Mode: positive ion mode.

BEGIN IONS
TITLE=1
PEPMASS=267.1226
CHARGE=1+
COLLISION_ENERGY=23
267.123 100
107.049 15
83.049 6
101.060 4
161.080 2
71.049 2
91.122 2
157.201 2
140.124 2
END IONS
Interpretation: Main product ions: 107.049 C7H7O+, 101.060 C5H9O2+, 83.049 C5H7O+. Composition C14H19O5+; not identified further. (p = 0.99). Retention time: 227 s.

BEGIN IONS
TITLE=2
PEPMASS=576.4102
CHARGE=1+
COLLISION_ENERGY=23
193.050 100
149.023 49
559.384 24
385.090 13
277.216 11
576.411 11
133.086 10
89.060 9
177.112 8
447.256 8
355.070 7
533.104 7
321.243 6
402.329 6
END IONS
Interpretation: Main product ions: 559.384 C30H55O9+, 277.216 C18H29O2+, 193.050 C10H9O4+, 149.023 C8H5O3+, 133.086 C6H13O3+, 89.060 C4H9O2+. Likely formula C30H54O9 ([M+NH4]+, ion C30H58NO9+). Class: Benzene and substituted derivatives. (p = 0.98). Retention time: 229 s.
Chance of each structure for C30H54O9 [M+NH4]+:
0.48 Anapoe-X-114, CC(C)(C)CC(C)(C)c1ccc(OCCOCCOCCOCCOCCOCCOCCOCCO)cc1
0.04 CCCCCCCCc1ccc(OCCOCCOCCOCCOCCOCCOCCOCCO)cc1
0.48 something else

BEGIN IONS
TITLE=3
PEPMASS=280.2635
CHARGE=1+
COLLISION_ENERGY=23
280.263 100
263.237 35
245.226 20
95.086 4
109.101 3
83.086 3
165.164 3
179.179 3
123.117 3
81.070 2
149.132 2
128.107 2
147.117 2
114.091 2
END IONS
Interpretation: Fragments: 263.237 C18H31O+, 245.226 C18H29+. Composition C18H34NO+; not identified further. (p = 1.00). Retention time: 233 s.

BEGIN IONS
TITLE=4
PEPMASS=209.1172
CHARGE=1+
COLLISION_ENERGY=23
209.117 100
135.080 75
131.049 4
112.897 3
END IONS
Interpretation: Fragments: 135.080 C9H11O+, 131.049 C9H7O+. Composition C12H17O3+; not identified further. (p = 0.98). Retention time: 238 s.

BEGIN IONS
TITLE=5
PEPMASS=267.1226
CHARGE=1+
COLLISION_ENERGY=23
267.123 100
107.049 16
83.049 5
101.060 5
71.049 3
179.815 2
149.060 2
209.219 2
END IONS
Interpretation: Peaks explained: 107.049 C7H7O+, 83.049 C5H7O+. Composition C14H19O5+; not identified further. (p = 0.99). Retention time: 239 s.

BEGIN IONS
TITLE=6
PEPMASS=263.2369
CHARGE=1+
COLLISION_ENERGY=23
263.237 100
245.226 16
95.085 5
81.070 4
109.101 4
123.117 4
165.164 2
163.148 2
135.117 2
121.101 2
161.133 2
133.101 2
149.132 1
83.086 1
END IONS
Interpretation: Fragments: 245.226 C18H29+, 165.164 C12H21+, 123.117 C9H15+, 109.101 C8H13+, 95.085 C7H11+, 81.070 C6H9+. Composition C18H31O+; not identified further. Class: Fatty Acyls. (p = 1.00). Retention time: 241 s.

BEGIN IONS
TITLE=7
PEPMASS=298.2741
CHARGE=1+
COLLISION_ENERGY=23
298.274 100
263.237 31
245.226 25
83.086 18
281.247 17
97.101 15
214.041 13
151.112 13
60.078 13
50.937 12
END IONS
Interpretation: Fragment formulas: 281.247 C18H33O2+, 263.237 C18H31O+, 245.226 C18H29+, 151.112 C10H15O+, 97.101 C7H13+, 83.086 C6H11+. Composition C18H36NO2+; not identified further. (p = 0.98). Retention time: 242 s.
Chance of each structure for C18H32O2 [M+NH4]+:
0.24 5-(Tetradec-5-en-1-yl)oxolan-2-one, CCCCCCCCC=CCCCCC1CCC(=O)O1
0.06 6-[(Z)-tridec-4-enyl]oxan-2-one, CCCCCCCCC=CCCCC1CCCC(=O)O1
0.05 7-[(2S)-2-octylcyclopropylidene]heptanoic acid, CCCCCCCCC1CC1=CCCCCCC(=O)O
0.65 something else

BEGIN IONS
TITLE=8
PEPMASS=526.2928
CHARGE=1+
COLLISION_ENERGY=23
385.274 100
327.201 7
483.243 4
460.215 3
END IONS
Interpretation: LPE 22:6, C27H44NO7P, [M+H]+; lysophosphatidylethanolamine by its class-specific fragments. Retention time: 242 s.

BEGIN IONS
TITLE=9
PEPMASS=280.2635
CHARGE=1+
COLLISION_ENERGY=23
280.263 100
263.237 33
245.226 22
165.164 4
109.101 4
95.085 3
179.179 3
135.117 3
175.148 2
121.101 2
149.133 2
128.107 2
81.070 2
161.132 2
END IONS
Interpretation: Composition C18H34NO+; not identified further. (p = 1.00). Retention time: 244 s.

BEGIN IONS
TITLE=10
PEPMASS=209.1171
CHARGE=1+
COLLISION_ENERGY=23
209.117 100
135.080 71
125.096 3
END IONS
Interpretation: Assigned ions: 135.080 C9H11O+, 125.096 C8H13O+. Composition C12H17O3+; not identified further. (p = 0.98). Retention time: 253 s.

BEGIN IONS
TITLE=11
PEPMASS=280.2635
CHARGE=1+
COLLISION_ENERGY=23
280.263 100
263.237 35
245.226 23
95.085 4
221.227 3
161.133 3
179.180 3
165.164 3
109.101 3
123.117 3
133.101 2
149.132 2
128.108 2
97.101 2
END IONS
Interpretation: Main product ions: 263.237 C18H31O+, 245.226 C18H29+, 221.227 C16H29+, 179.180 C13H23+, 165.164 C12H21+, 95.085 C7H11+. Composition C18H34NO+; not identified further. (p = 1.00). Retention time: 254 s.

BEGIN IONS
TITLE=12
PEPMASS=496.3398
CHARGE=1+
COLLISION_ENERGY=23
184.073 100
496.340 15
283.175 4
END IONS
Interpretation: Level 3: LPC 16:0 | C24H50NO7P | [M+H]+. Retention time: 257 s.

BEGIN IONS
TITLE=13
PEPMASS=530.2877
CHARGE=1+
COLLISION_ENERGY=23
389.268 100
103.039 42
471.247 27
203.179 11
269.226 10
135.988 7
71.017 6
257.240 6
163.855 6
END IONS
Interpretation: Peaks explained: 389.268 C24H37O4+, 269.226 C20H29+, 203.179 C15H23+, 103.039 C4H7O3+. Composition C26H45NO8P+; not identified further. Class: Glycerophospholipids. (p = 0.97). Retention time: 258 s.

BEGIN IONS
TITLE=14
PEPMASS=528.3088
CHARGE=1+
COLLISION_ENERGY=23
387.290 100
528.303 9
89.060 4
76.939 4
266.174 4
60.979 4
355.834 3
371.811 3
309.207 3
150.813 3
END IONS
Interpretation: Fragments are those of a lysophosphatidylethanolamine. Mass fits LPE 22:5, C27H46NO7P, as [M+H]+. Retention time: 260 s.

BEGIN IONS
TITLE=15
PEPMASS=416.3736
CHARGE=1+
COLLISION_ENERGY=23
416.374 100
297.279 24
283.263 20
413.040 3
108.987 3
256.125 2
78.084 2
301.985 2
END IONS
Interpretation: Peaks explained: 297.279 C19H37O2+, 283.263 C18H35O2+. Composition C24H50NO4+; not identified further. (p = 0.97). Retention time: 261 s.
Chance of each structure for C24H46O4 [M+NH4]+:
0.23 Dilauroyl peroxide, CCCCCCCCCCCC(=O)OOC(=O)CCCCCCCCCCC
0.77 something else

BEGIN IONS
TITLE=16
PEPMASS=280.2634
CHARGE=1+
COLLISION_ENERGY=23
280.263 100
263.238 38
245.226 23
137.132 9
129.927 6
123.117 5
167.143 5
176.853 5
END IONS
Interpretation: Composition C18H34NO+; not identified further. (p = 1.00). Retention time: 265 s.

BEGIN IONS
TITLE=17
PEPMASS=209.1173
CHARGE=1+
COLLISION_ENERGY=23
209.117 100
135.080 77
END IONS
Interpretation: Composition C12H17O3+; not identified further. (p = 0.98). Retention time: 269 s.

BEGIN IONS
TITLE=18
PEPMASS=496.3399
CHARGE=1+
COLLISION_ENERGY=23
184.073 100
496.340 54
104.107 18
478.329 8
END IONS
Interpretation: Fragments: 478.329 C24H49NO6P+, 184.073 C5H15NO4P+, 104.107 C5H14NO+. Composition C24H51NO7P+; not identified further. (p = 0.99). Retention time: 269 s.

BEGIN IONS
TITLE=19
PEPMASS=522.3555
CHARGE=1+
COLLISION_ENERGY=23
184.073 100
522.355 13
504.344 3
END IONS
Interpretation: Composition C26H53NO7P+; not identified further. Class: Glycerophospholipids. (p = 1.00). Retention time: 270 s.

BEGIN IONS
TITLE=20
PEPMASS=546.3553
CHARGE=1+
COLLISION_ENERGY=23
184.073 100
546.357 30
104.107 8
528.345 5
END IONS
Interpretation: Assigned ions: 528.345 C28H51NO6P+, 184.073 C5H15NO4P+, 104.107 C5H14NO+. [M+H]+ of LPC 20:3, C28H52NO7P (rule-based lipid annotation). Retention time: 281 s.

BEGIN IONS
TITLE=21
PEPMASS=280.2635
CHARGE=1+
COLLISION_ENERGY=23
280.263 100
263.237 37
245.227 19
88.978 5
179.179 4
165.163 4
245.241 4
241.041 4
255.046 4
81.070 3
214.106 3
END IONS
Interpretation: Peaks explained: 263.237 C18H31O+, 245.227 C18H29+, 179.179 C13H23+. Composition C18H34NO+; not identified further. Class: Fatty Acyls. (p = 1.00). Retention time: 290 s.

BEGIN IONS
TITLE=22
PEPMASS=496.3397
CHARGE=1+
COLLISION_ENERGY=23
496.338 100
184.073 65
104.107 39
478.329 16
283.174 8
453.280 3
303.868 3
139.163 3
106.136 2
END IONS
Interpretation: Assigned ions: 184.073 C5H15NO4P+, 104.107 C5H14NO+. Fragments are those of a lysophosphatidylcholine. Mass fits LPC 16:0, C24H50NO7P, as [M+H]+. Retention time: 291 s.

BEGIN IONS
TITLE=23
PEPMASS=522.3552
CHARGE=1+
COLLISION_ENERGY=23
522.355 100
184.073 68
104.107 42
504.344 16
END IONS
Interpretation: Fragment formulas: 504.344 C26H51NO6P+, 184.073 C5H15NO4P+, 104.107 C5H14NO+. lysophosphatidylcholine; LPC 18:1; C26H52NO7P; [M+H]+. Double-bond position and branching are not determined. Retention time: 292 s.

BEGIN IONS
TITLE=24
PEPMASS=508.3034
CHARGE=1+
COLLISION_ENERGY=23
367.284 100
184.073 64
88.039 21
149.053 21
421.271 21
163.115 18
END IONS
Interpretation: Composition C24H47NO8P+; not identified further. (p = 0.99). Retention time: 294 s.

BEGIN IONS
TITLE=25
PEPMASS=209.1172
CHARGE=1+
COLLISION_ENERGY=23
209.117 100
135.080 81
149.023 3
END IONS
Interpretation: Composition C12H17O3+; not identified further. (p = 0.98). Retention time: 296 s.

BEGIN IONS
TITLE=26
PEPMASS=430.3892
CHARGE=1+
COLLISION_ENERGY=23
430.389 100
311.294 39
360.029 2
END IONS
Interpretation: Composition C25H52NO4+; not identified further. (p = 0.92). Retention time: 296 s.

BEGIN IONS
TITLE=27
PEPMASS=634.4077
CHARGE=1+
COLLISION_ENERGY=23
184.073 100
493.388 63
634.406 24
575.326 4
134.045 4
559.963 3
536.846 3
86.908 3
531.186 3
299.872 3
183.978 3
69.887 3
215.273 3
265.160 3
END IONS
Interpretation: Fragment formulas: 493.388 C30H53O5+, 184.073 C5H15NO4P+. Composition C32H61NO9P+; not identified further. Class: Glycerophospholipids. (p = 0.98). Retention time: 300 s.

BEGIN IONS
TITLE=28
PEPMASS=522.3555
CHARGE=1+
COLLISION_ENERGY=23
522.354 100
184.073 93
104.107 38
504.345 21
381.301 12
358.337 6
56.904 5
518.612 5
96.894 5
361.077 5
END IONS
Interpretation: Peaks explained: 504.345 C26H51NO6P+, 381.301 C23H41O4+, 184.073 C5H15NO4P+, 104.107 C5H14NO+. Fragments are those of a lysophosphatidylcholine. Mass fits LPC 18:1, C26H52NO7P, as [M+H]+. Retention time: 302 s.

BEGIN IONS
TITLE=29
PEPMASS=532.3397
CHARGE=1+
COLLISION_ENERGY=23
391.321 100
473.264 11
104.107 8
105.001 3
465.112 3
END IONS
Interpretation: Fragments are those of a lysophosphatidylethanolamine. Mass fits LPE 22:3, C27H50NO7P, as [M+H]+. Retention time: 303 s.

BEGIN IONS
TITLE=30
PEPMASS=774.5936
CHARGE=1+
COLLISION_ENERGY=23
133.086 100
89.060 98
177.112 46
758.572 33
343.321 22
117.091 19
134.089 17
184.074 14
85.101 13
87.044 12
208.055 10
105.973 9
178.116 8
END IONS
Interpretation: Main product ions: 133.086 C6H13O3+, 89.060 C4H9O2+. Likely formula C39H80O13 ([M+NH4]+, ion C39H84NO13+). Class: Organooxygen compounds. (p = 0.94). Retention time: 307 s.
Chance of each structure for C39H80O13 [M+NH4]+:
0.49 CCCCCCCCCCCCCCCOCCOCCOCCOCCOCCOCCOCCOCCOCCOCCOCCOCCO
0.51 something else

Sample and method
Species: Homo sapiens
MS platform: Thermo Orbitrap Exploris 240
Study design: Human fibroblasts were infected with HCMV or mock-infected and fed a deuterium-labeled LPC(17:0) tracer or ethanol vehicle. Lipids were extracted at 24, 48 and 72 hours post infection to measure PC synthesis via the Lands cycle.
Sample metadata: material: cultured fibroblast cells; treatment: mock infection; time: 24 hours post infection; strain: HFF-hTERT fibroblasts
Title: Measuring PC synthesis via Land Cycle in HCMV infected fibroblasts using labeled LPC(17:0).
